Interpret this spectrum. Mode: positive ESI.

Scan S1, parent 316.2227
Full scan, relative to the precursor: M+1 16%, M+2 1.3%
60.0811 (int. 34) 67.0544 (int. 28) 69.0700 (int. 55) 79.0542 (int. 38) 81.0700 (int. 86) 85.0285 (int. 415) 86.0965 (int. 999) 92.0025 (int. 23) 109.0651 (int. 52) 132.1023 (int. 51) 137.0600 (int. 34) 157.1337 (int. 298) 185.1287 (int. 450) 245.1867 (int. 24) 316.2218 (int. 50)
Ion C15H30N3O4+, likely [M+H]+ of C15H29N3O4; structure open. Estimated probability 0.94. Retention time: 8.0 min. CE 53.
Peak assignments: 69.0700 C5H9+; 81.0700 C6H9+; 85.0285 C4H5O2+; 86.0965 C5H12N+; 109.0651 C7H9O+; 132.1023 C6H14NO2+; 157.1337 C8H17N2O+; 185.1287 C9H17N2O2+; 316.2218 C15H30N3O4+ (precursor)

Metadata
Source: Mus musculus
Instrument: Thermo Q Exactive Orbitrap
Preparation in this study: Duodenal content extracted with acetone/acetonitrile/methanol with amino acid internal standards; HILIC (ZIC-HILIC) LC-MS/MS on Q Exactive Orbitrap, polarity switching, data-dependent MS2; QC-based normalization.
This injection: time: 4 h after injection; material: duodenum intestinal content; treatment: vehicle (saline); sample source: Intestinal content; chromatography: HILIC; Merck SeQuant ZIC-HILIC (150 x 2.1 mm, 5 µm)
Study: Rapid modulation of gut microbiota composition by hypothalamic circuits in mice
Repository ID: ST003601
